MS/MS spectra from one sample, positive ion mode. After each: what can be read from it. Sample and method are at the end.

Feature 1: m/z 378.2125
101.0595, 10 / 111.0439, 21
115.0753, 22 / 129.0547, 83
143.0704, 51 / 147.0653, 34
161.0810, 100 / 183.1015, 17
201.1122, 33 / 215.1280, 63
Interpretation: Likely formula C17H28O8 ([M+NH4]+, ion C17H32NO8+). Estimated probability 0.99. tR 12.8 min.
Possible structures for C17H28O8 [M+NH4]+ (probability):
  COC(=O)CCCCC(=O)OCCCCOC(=O)CCCCC(=O)O (in silico) 7%
  O=C(O)CCCCCC(=O)OCCCCOC(=O)CCCCC(=O)O (in silico) 4%
  not listed 89%
Assigned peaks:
  101.0595 = C5H9O2+
  111.0439 = C6H7O2+
  115.0753 = C6H11O2+
  129.0547 = C6H9O3+
  143.0704 = C7H11O3+
  147.0653 = C6H11O4+
  161.0810 = C7H13O4+
  183.1015 = C10H15O3+ (C7H17NO5 lost)
  201.1122 = C10H17O4+ (C7H15NO4 lost)
  215.1280 = C11H19O4+ (C6H13NO4 lost)

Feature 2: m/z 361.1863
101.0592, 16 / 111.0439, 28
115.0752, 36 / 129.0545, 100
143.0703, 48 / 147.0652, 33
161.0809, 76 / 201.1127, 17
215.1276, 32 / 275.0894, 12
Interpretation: Likely formula C17H28O8 ([M+H]+, ion C17H29O8+). Estimated probability 0.95. tR 12.8 min.
Assigned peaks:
  101.0592 = C5H9O2+
  111.0439 = C6H7O2+
  115.0752 = C6H11O2+
  129.0545 = C6H9O3+
  143.0703 = C7H11O3+
  147.0652 = C6H11O4+
  161.0809 = C7H13O4+
  201.1127 = C10H17O4+ (C7H12O4 lost)
  215.1276 = C11H19O4+ (C6H10O4 lost)

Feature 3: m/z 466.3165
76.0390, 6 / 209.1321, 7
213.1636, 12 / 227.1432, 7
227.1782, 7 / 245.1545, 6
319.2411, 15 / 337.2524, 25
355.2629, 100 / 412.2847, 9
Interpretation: C26H43NO6, [M+H]+: CC(CCC(=O)O)C1CCC2C3C(O)CC4CC(NCC(=O)O)CCC4(C)C3CC(O)C12C or an isomer (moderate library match). tR 12.9 min.
Assigned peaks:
  76.0390 = C2H6NO2+
  209.1321 = C16H17+
  213.1636 = C16H21+
  227.1432 = C16H19O+
  319.2411 = C24H31+ (C2H13NO6 lost)
  337.2524 = C24H33O+ (C2H11NO5 lost)
  355.2629 = C24H35O2+ (C2H9NO4 lost)

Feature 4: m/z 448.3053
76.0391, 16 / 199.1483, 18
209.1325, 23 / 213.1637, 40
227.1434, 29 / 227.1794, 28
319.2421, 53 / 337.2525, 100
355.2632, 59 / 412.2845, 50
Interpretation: Putatively glycocholic acid (C26H43NO6, [M+H-H2O]+): CC(CCC(=O)NCC(=O)O)C1CCC2C3C(O)CC4CC(O)CCC4(C)C3CC(O)C12C. tR 12.9 min.
Assigned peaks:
  76.0391 = C2H6NO2+
  199.1483 = C15H19+
  209.1325 = C16H17+
  213.1637 = C16H21+
  227.1434 = C16H19O+
  227.1794 = C17H23+
  319.2421 = C24H31+ (C2H11NO5 lost)
  337.2525 = C24H33O+ (C2H9NO4 lost)
  355.2632 = C24H35O2+ (C2H7NO3 lost)
  412.2845 = C26H38NO3+ (2 H2O lost)

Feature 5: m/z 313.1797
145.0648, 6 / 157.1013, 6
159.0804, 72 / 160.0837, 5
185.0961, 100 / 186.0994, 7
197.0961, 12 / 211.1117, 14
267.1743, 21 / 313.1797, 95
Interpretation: The ion is C20H25O3+. Likely class: Prenol lipids. Estimated probability 1.00. tR 13.0 min.
Assigned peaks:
  145.0648 = C10H9O+ (C10H16O2 lost)
  157.1013 = C12H13+ (C8H12O3 lost)
  159.0804 = C11H11O+ (C9H14O2 lost)
  185.0961 = C13H13O+ (C7H12O2 lost)
  197.0961 = C14H13O+ (C6H12O2 lost)
  211.1117 = C15H15O+ (C5H10O2 lost)
  267.1743 = C19H23O+ (CH2O2 lost)
  313.1797 = precursor

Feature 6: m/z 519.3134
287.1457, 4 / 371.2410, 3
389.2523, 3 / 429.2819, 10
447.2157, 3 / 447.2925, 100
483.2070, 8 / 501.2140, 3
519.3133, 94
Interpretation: Likely formula C24H48O10 ([M+Na]+, ion C24H48NaO10+). Estimated probability 0.93. tR 13.1 min.
Possible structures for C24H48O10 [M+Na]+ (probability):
  CCCCCCCOCCOCCOCCOCCOCCOCCOCCOCCC(=O)O 39%
  CC(O)COC(C)COC(C)COC(C)COC(C)COC(C)COC(C)COCCC(=O)O 6%
  not listed 55%
Assigned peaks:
  429.2819 = C21H42NaO7+ (C3H6O3 lost)
  447.2925 = C21H44NaO8+ (C3H4O2 lost)
  519.3133 = precursor

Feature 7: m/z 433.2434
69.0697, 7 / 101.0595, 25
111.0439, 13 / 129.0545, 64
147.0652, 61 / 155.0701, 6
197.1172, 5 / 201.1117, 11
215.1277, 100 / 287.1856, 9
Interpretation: The ion is C21H37O9+. Estimated probability 0.96. tR 13.1 min.
Assigned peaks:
  69.0697 = C5H9+
  101.0595 = C5H9O2+
  111.0439 = C6H7O2+
  129.0545 = C6H9O3+
  147.0652 = C6H11O4+
  155.0701 = C8H11O3+
  197.1172 = C11H17O3+
  201.1117 = C10H17O4+
  215.1277 = C11H19O4+
  287.1856 = C15H27O5+ (C6H10O4 lost)

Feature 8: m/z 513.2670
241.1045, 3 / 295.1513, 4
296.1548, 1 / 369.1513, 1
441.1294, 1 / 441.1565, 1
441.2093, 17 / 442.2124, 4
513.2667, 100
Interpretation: Likely formula C24H42O10 ([M+Na]+, ion C24H42NaO10+). Estimated probability 0.98. tR 13.4 min.
Possible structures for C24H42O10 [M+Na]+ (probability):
  O=C(CCCCC(=O)OCCCCOC(=O)CCCCC(=O)OCCCCO)OCCCCO 14%
  not listed 86%
Assigned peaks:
  241.1045 = C10H18NaO5+
  295.1513 = C14H24NaO5+
  369.1513 = C16H26NaO8+ (C8H16O2 lost)
  441.2093 = C20H34NaO9+ (C4H8O lost)
  513.2667 = precursor

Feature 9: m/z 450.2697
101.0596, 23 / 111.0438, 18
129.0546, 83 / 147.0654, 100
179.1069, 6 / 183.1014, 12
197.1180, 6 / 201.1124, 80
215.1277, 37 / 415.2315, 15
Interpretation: Likely formula C21H36O9 ([M+NH4]+, ion C21H40NO9+). Estimated probability 0.97. tR 13.5 min.
Assigned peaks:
  101.0596 = C5H9O2+
  111.0438 = C6H7O2+
  129.0546 = C6H9O3+
  147.0654 = C6H11O4+
  179.1069 = C11H15O2+
  183.1014 = C10H15O3+
  197.1180 = C11H17O3+
  201.1124 = C10H17O4+
  215.1277 = C11H19O4+
  415.2315 = C21H35O8+ (H2O + NH3 lost)

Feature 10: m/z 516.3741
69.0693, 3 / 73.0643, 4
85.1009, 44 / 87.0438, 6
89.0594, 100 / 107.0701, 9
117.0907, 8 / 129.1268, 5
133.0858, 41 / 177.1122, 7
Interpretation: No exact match. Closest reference: Polidocanol, CCCCCCCCCCCCOCCOCCOCCOCCOCCOCCOCCOCCOCCO ([M+NH4]+ 600.4681), shifted by -84.0939 (-C6H12). So [M+NH4]+ of C24H50O10. Treat the relationship as a lead only. tR 13.6 min.
Assigned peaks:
  69.0693 = C5H9+
  73.0643 = C4H9O+
  85.1009 = C6H13+
  87.0438 = C4H7O2+
  89.0594 = C4H9O2+
  107.0701 = C4H11O3+
  117.0907 = C6H13O2+
  129.1268 = C8H17O+
  133.0858 = C6H13O3+
  177.1122 = C8H17O4+

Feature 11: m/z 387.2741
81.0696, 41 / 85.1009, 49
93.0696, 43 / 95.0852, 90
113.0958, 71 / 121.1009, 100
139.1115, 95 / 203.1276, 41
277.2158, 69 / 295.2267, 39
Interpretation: The ion is C21H39O6+. Estimated probability 0.97. tR 13.7 min.
Assigned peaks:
  81.0696 = C6H9+
  85.1009 = C6H13+
  93.0696 = C7H9+
  95.0852 = C7H11+
  113.0958 = C7H13O+
  121.1009 = C9H13+
  139.1115 = C9H15O+
  203.1276 = C10H19O4+ (C11H20O2 lost)
  277.2158 = C18H29O2+ (C3H10O4 lost)
  295.2267 = C18H31O3+ (C3H8O3 lost)

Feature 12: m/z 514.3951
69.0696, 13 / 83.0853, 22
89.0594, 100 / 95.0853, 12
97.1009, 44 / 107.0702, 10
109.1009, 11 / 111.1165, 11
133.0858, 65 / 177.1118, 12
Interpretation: Likely formula C25H52O9 ([M+NH4]+, ion C25H56NO9+). Estimated probability 0.98. tR 13.9 min.
Possible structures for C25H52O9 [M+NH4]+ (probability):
  CCCCCCCCCC(O)COCCOCCOCCOCCOCCOCCOCCO 19%
  OCCCCCCCCCCCOCCOCCOCCOCCOCCOCCOCCO (in silico) 15%
  not listed 66%
Assigned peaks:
  69.0696 = C5H9+
  83.0853 = C6H11+
  89.0594 = C4H9O2+
  95.0853 = C7H11+
  97.1009 = C7H13+
  107.0702 = C4H11O3+
  109.1009 = C8H13+
  111.1165 = C8H15+
  133.0858 = C6H13O3+
  177.1118 = C8H17O4+

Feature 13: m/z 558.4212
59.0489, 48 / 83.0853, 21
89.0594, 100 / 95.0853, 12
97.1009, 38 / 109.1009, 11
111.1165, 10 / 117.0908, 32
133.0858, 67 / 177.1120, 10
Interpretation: Likely formula C27H56O10 ([M+NH4]+, ion C27H60NO10+). Estimated probability 0.96. tR 14.0 min.
Possible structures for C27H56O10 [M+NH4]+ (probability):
  OCCCCCCCCCCCOCCOCCOCCOCCOCCOCCOCCOCCO (in silico) 9%
  CCCCCCCCCC(O)COCCOCCOCCOCCOCCOCCOCCOCCO 6%
  not listed 85%
Assigned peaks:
  59.0489 = C3H7O+
  83.0853 = C6H11+
  89.0594 = C4H9O2+
  95.0853 = C7H11+
  97.1009 = C7H13+
  109.1009 = C8H13+
  111.1165 = C8H15+
  117.0908 = C6H13O2+
  133.0858 = C6H13O3+
  177.1120 = C8H17O4+

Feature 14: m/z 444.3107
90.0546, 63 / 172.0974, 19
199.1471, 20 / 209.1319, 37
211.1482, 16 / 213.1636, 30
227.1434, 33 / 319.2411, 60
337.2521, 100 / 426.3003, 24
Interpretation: The ion is C27H42NO4+. Estimated probability 1.00. tR 14.0 min.
Assigned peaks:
  90.0546 = C3H8NO2+
  172.0974 = C8H14NO3+
  199.1471 = C15H19+
  209.1319 = C16H17+
  211.1482 = C16H19+
  213.1636 = C16H21+
  227.1434 = C16H19O+
  319.2411 = C24H31+ (C3H11NO4 lost)
  337.2521 = C24H33O+ (C3H9NO3 lost)
  426.3003 = C27H40NO3+ (H2O lost)

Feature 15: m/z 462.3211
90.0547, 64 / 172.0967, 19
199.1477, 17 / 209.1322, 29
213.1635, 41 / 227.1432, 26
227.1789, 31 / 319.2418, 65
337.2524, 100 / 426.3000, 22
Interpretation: Putatively Ala-CA (C27H45NO6, [M+H-H2O]+): CC(CCC(=O)NC(C)C(=O)O)C1CCC2C3C(O)CC4CC(O)CCC4(C)C3CC(O)C12C. tR 14.1 min.
Assigned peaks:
  90.0547 = C3H8NO2+
  172.0967 = C8H14NO3+ (*C(C)CCC(=O)NC(C)C(=O)O)
  199.1477 = C15H19+
  209.1322 = C16H17+
  213.1635 = C16H21+
  227.1432 = C16H19O+
  227.1789 = C17H23+
  319.2418 = C24H31+ (C3H13NO5 lost)
  337.2524 = C24H33O+ (C3H11NO4 lost)
  426.3000 = C27H40NO3+ (2 H2O lost)

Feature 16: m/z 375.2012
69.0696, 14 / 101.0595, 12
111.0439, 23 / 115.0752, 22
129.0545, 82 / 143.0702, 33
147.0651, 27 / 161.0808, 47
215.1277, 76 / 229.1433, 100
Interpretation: The ion is C18H31O8+. Estimated probability 1.00. tR 14.2 min.
Assigned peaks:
  69.0696 = C5H9+
  101.0595 = C5H9O2+
  111.0439 = C6H7O2+
  115.0752 = C6H11O2+
  129.0545 = C6H9O3+
  143.0702 = C7H11O3+
  147.0651 = C6H11O4+
  161.0808 = C7H13O4+
  215.1277 = C11H19O4+ (C7H12O4 lost)
  229.1433 = C12H21O4+ (C6H10O4 lost)

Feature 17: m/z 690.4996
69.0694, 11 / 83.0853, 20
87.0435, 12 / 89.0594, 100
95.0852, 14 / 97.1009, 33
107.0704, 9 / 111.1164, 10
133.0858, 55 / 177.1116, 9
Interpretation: Likely formula C33H68O13 ([M+NH4]+, ion C33H72NO13+). Estimated probability 0.95. tR 14.2 min.
Possible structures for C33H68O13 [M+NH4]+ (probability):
  OCCCCCCCCCCCOCCOCCOCCOCCOCCOCCOCCOCCOCCOCCOCCO (in silico) 11%
  not listed 89%
Assigned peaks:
  69.0694 = C5H9+
  83.0853 = C6H11+
  87.0435 = C4H7O2+
  89.0594 = C4H9O2+
  95.0852 = C7H11+
  97.1009 = C7H13+
  107.0704 = C4H11O3+
  111.1164 = C8H15+
  133.0858 = C6H13O3+
  177.1116 = C8H17O4+

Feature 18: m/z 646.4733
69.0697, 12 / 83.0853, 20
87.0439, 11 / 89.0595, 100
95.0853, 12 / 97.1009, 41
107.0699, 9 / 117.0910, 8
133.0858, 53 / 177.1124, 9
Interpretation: Likely formula C31H64O12 ([M+NH4]+, ion C31H68NO12+). Estimated probability 0.98. tR 14.2 min.
Possible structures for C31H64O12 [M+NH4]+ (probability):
  OCCCCCCCCCCCOCCOCCOCCOCCOCCOCCOCCOCCOCCOCCO (in silico) 4%
  CCCCCCCCCC(O)COCCOCCOCCOCCOCCOCCOCCOCCOCCOCCO (in silico) 4%
  CCCCCCCCCCC(O)OCCOCCOCCOCCOCCOCCOCCOCCOCCOCCO (in silico) 3%
  not listed 89%
Assigned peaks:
  69.0697 = C5H9+
  83.0853 = C6H11+
  87.0439 = C4H7O2+
  89.0595 = C4H9O2+
  95.0853 = C7H11+
  97.1009 = C7H13+
  107.0699 = C4H11O3+
  117.0910 = C6H13O2+
  133.0858 = C6H13O3+
  177.1124 = C8H17O4+

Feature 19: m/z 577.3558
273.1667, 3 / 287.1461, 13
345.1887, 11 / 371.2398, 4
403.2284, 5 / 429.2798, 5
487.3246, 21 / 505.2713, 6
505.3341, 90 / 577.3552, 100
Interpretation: Likely formula C27H54O11 ([M+Na]+, ion C27H54NaO11+). Estimated probability 0.94. tR 14.3 min.
Possible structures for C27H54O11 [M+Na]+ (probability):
  CC(O)COC(C)COC(C)COC(C)COC(C)COC(C)COC(C)COC(C)COCCC(=O)O 25%
  CC(CO)OCC(C)OCC(C)OCC(C)OCC(C)OCC(C)OCC(C)OCC(C)OCCC(=O)O (in silico) 5%
  not listed 70%
Assigned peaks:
  287.1461 = C12H24NaO6+
  345.1887 = C15H30NaO7+
  371.2398 = C18H36NaO6+
  505.3341 = C24H50NaO9+ (C3H4O2 lost)
  577.3552 = precursor

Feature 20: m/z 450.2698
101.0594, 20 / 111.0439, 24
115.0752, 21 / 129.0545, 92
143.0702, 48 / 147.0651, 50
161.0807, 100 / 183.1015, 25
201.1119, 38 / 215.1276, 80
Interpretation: Likely formula C21H36O9 ([M+NH4]+, ion C21H40NO9+). Estimated probability 0.98. tR 14.4 min.
Assigned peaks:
  101.0594 = C5H9O2+
  111.0439 = C6H7O2+
  115.0752 = C6H11O2+
  129.0545 = C6H9O3+
  143.0702 = C7H11O3+
  147.0651 = C6H11O4+
  161.0807 = C7H13O4+
  183.1015 = C10H15O3+
  201.1119 = C10H17O4+
  215.1276 = C11H19O4+

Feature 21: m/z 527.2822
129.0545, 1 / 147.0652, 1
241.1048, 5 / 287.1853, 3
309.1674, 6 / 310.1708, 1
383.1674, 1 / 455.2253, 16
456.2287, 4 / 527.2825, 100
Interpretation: Likely formula C25H44O10 ([M+Na]+, ion C25H44NaO10+). Estimated probability 0.94. tR 14.5 min.
Possible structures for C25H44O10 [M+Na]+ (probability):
  CCC(O)COC(=O)CCCCC(=O)OCC(C)(C)COC(=O)CCCCC(=O)OCC(O)CC (in silico) 9%
  CC(C)(COC(=O)CCCCC(=O)OCCCCO)COC(=O)CCCCC(=O)OCCCCO (in silico) 3%
  not listed 88%
Assigned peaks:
  129.0545 = C6H9O3+
  147.0652 = C6H11O4+
  241.1048 = C10H18NaO5+
  287.1853 = C15H27O5+
  309.1674 = C15H26NaO5+
  383.1674 = C17H28NaO8+ (C8H16O2 lost)
  455.2253 = C21H36NaO9+ (C4H8O lost)
  527.2825 = precursor

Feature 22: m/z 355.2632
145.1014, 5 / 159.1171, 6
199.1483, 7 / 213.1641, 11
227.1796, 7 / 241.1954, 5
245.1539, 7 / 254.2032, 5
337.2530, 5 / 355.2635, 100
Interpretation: The ion is C24H35O2+. Estimated probability 1.00. tR 14.5 min.
Assigned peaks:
  145.1014 = C11H13+
  159.1171 = C12H15+ (C12H20O2 lost)
  199.1483 = C15H19+ (C9H16O2 lost)
  213.1641 = C16H21+ (C8H14O2 lost)
  227.1796 = C17H23+ (C7H12O2 lost)
  241.1954 = C18H25+ (C6H10O2 lost)
  245.1539 = C16H21O2+ (C8H14 lost)
  254.2032 = C19H26+•
  337.2530 = C24H33O+ (H2O lost)
  355.2635 = precursor

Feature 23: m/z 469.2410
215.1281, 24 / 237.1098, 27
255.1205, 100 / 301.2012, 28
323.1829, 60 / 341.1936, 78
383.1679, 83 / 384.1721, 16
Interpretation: Likely formula C22H38O9 ([M+Na]+, ion C22H38NaO9+). Estimated probability 0.94. tR 14.6 min.
Assigned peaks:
  215.1281 = C11H19O4+
  237.1098 = C11H18NaO4+
  255.1205 = C11H20NaO5+
  301.2012 = C16H29O5+ (C6H9NaO4 lost)
  323.1829 = C16H28NaO5+ (C6H10O4 lost)
  341.1936 = C16H30NaO6+ (C6H8O3 lost)
  383.1679 = C17H28NaO8+ (C5H10O lost)

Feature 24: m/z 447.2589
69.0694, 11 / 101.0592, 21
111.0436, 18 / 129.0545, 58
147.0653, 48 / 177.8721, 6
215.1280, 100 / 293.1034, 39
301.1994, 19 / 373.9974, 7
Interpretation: Likely formula C22H38O9 ([M+H]+, ion C22H39O9+). Estimated probability 0.91. tR 14.7 min.
Assigned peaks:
  69.0694 = C5H9+
  101.0592 = C5H9O2+
  111.0436 = C6H7O2+
  129.0545 = C6H9O3+
  147.0653 = C6H11O4+
  215.1280 = C11H19O4+

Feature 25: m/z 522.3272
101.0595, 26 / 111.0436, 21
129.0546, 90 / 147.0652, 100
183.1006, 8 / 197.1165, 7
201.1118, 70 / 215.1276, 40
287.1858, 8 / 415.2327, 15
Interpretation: Likely formula C25H44O10 ([M+NH4]+, ion C25H48NO10+). Estimated probability 0.94. tR 14.8 min.
Assigned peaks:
  101.0595 = C5H9O2+
  111.0436 = C6H7O2+
  129.0546 = C6H9O3+
  147.0652 = C6H11O4+
  183.1006 = C10H15O3+
  197.1165 = C11H17O3+
  201.1118 = C10H17O4+
  215.1276 = C11H19O4+
  287.1858 = C15H27O5+

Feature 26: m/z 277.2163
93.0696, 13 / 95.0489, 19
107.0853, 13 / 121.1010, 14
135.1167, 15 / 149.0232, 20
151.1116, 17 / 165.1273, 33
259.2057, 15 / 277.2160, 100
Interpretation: The ion is C18H29O2+. Estimated probability 1.00. tR 14.9 min.
Assigned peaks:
  93.0696 = C7H9+ (C11H20O2 lost)
  95.0489 = C6H7O+ (C12H22O lost)
  107.0853 = C8H11+ (C10H18O2 lost)
  121.1010 = C9H13+ (C9H16O2 lost)
  135.1167 = C10H15+ (C8H14O2 lost)
  151.1116 = C10H15O+ (C8H14O lost)
  165.1273 = C11H17O+ (C7H12O lost)
  259.2057 = C18H27O+ (H2O lost)
  277.2160 = precursor

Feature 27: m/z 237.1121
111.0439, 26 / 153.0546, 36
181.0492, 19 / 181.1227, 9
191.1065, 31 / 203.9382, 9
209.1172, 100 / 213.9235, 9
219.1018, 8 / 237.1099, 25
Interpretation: The ion is C13H17O4+. Estimated probability 0.99. tR 15.0 min.
Possible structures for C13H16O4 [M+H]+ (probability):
  CC1(C)CC(=O)C2=C(C1)OC1OC(=O)CC21C 10%
  CC1(C)CC(=O)C2=C(C1)OC1(CCC(=O)O1)C2 6%
  not listed 84%
Assigned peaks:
  111.0439 = C6H7O2+ (C7H10O2 lost)
  153.0546 = C8H9O3+ (C5H8O lost)
  181.0492 = C9H9O4+ (C4H8 lost)
  181.1227 = C11H17O2+ (C2O2 lost)
  191.1065 = C12H15O2+ (CH2O2 lost)
  209.1172 = C12H17O3+ (CO lost)
  219.1018 = C13H15O3+ (H2O lost)
  237.1099 = precursor

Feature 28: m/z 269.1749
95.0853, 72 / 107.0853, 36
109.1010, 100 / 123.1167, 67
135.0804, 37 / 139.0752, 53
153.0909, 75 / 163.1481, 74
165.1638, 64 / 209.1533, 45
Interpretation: The ion is C15H25O4+. Estimated probability 1.00. tR 15.3 min.
Assigned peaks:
  95.0853 = C7H11+ (C8H14O4 lost)
  107.0853 = C8H11+ (C7H14O4 lost)
  109.1010 = C8H13+ (C7H12O4 lost)
  123.1167 = C9H15+ (C6H10O4 lost)
  135.0804 = C9H11O+ (C6H14O3 lost)
  139.0752 = C8H11O2+ (C7H14O2 lost)
  153.0909 = C9H13O2+ (C6H12O2 lost)
  163.1481 = C12H19+ (C3H6O4 lost)
  165.1638 = C12H21+ (C3H4O4 lost)
  209.1533 = C13H21O2+ (C2H4O2 lost)

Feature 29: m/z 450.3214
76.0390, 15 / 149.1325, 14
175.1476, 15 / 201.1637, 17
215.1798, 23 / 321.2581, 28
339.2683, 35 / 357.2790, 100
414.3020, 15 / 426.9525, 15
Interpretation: Likely formula C26H43NO5 ([M+H]+, ion C26H44NO5+). Estimated probability 0.93. tR 15.3 min.
Possible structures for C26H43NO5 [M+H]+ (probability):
  CC(CCC(=O)O)C1CCC2C3C(O)CC4CC(OC(=O)CN)CCC4(C)C3CCC12C 22%
  CC(CCC(=O)O)C1CCC2C3C(O)CC4CC(NCC(=O)O)CCC4(C)C3CCC12C (in silico) 12%
  CC(CCC(=O)O)C1CCC2C3CCC4CC(OC(=O)CN)CCC4(C)C3CC(O)C12C 8%
  glycodeoxycholic acid, CC(CCC(=O)NCC(=O)O)C1CCC2C3CCC4CC(O)CCC4(C)C3CC(O)C12C 4%
  not listed 54%
Assigned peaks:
  76.0390 = C2H6NO2+
  149.1325 = C11H17+
  175.1476 = C13H19+
  201.1637 = C15H21+
  215.1798 = C16H23+
  321.2581 = C24H33+ (C2H11NO5 lost)
  339.2683 = C24H35O+ (C2H9NO4 lost)
  357.2790 = C24H37O2+ (C2H7NO3 lost)

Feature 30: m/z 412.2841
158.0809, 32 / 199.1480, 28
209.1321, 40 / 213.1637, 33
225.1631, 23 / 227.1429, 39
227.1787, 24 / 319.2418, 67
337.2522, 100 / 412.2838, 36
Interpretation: Likely formula C26H41NO5 ([M+H-2H2O]+, ion C26H38NO3+). Estimated probability 0.90. tR 15.5 min.
Assigned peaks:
  158.0809 = C7H12NO3+
  199.1480 = C15H19+
  209.1321 = C16H17+
  213.1637 = C16H21+ (C10H17NO3 lost)
  225.1631 = C17H21+ (C9H17NO3 lost)
  227.1429 = C16H19O+ (C10H19NO2 lost)
  227.1787 = C17H23+ (C9H15NO3 lost)
  319.2418 = C24H31+ (C2H7NO3 lost)
  337.2522 = C24H33O+ (C2H5NO2 lost)
  412.2838 = precursor

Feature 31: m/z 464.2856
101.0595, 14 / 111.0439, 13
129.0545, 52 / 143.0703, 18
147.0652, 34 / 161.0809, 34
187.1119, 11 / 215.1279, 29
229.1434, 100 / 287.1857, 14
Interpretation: Likely formula C22H38O9 ([M+NH4]+, ion C22H42NO9+). Estimated probability 0.98. tR 15.6 min.
Assigned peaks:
  101.0595 = C5H9O2+
  111.0439 = C6H7O2+
  129.0545 = C6H9O3+
  143.0703 = C7H11O3+
  147.0652 = C6H11O4+
  161.0809 = C7H13O4+
  187.1119 = C13H15O+
  215.1279 = C11H19O4+
  229.1434 = C12H21O4+
  287.1857 = C15H27O5+ (C7H15NO4 lost)

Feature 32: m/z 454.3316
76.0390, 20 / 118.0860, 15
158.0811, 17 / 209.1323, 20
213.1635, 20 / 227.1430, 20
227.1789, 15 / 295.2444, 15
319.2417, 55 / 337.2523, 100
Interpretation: Likely formula C29H47NO5 ([M+H-2H2O]+, ion C29H44NO3+). Estimated probability 0.72. tR 15.9 min.
Assigned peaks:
  76.0390 = C2H6NO2+
  118.0860 = C5H12NO2+
  158.0811 = C7H12NO3+
  209.1323 = C16H17+
  213.1635 = C16H21+
  227.1430 = C16H19O+
  227.1789 = C17H23+
  319.2417 = C24H31+ (C5H13NO3 lost)
  337.2523 = C24H33O+ (C5H11NO2 lost)

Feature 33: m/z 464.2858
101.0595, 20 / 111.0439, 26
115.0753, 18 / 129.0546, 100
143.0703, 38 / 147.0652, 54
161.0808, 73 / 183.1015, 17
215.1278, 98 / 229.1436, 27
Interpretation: Likely formula C22H38O9 ([M+NH4]+, ion C22H42NO9+). Estimated probability 0.98. tR 16.1 min.
Assigned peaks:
  101.0595 = C5H9O2+
  111.0439 = C6H7O2+
  115.0753 = C6H11O2+
  129.0546 = C6H9O3+
  143.0703 = C7H11O3+
  147.0652 = C6H11O4+
  161.0808 = C7H13O4+
  183.1015 = C10H15O3+
  215.1278 = C11H19O4+
  229.1436 = C12H21O4+

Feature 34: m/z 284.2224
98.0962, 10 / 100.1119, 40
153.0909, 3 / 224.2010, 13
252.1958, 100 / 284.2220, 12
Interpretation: The ion is C16H30NO3+. Estimated probability 1.00. tR 16.3 min.
Assigned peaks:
  98.0962 = C6H12N+ (C10H18O3 lost)
  100.1119 = C6H14N+ (C10H16O3 lost)
  224.2010 = C14H26NO+ (C2H4O2 lost)
  252.1958 = C15H26NO2+ (CH4O lost)
  284.2220 = precursor

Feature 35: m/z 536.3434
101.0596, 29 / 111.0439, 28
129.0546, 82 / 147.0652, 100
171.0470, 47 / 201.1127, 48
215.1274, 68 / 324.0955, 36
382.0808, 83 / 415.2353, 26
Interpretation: Likely formula C26H46O10 ([M+NH4]+, ion C26H50NO10+). Estimated probability 0.93. tR 16.3 min.
Assigned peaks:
  101.0596 = C5H9O2+
  111.0439 = C6H7O2+
  129.0546 = C6H9O3+
  147.0652 = C6H11O4+
  201.1127 = C10H17O4+
  215.1274 = C11H19O4+

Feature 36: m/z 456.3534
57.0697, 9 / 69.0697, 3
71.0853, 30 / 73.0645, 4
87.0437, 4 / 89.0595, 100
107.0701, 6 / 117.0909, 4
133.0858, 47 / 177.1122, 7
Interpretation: Likely formula C22H46O8 ([M+NH4]+, ion C22H50NO8+). Likely class: Organooxygen compounds. Estimated probability 0.99. tR 16.4 min.
Possible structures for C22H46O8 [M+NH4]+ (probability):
  CCCCCCCCOCCOCCOCCOCCOCCOCCOCCO 47%
  CCCCC(CC)COCCOCCOCCOCCOCCOCCOCCO 9%
  not listed 44%
Assigned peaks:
  57.0697 = C4H9+
  71.0853 = C5H11+
  73.0645 = C4H9O+
  87.0437 = C4H7O2+
  89.0595 = C4H9O2+
  107.0701 = C4H11O3+
  117.0909 = C6H13O2+
  133.0858 = C6H13O3+
  177.1122 = C8H17O4+

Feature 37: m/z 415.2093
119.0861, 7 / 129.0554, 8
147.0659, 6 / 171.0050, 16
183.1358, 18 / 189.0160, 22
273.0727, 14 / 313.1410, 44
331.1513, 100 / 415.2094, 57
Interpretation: Likely formula C22H32O6 ([M+Na]+, ion C22H32NaO6+). Estimated probability 0.97. tR 16.4 min.
Assigned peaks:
  119.0861 = C9H11+
  129.0554 = C6H9O3+
  147.0659 = C6H11O4+
  183.1358 = C9H20NaO2+
  189.0160 = C8H6NaO4+
  273.0727 = C13H14NaO5+ (C9H18O lost)
  313.1410 = C17H22NaO4+ (C5H10O2 lost)
  331.1513 = C17H24NaO5+ (C5H8O lost)
  415.2094 = precursor

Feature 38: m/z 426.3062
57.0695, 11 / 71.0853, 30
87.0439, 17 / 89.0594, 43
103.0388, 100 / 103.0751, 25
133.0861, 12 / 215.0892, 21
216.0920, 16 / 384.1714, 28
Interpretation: Likely formula C20H40O8 ([M+NH4]+, ion C20H44NO8+). Estimated probability 0.94. tR 16.6 min.
Possible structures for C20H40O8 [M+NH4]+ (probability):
  CCCCCCCCOCCOCCOCCOCCOCCOCC(=O)O 44%
  not listed 56%
Assigned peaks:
  57.0695 = C4H9+
  71.0853 = C5H11+
  87.0439 = C4H7O2+
  89.0594 = C4H9O2+
  103.0388 = C4H7O3+
  103.0751 = C5H11O2+
  133.0861 = C6H13O3+

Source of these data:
MS platform: Q Exactive
Run type: blank
Dataset: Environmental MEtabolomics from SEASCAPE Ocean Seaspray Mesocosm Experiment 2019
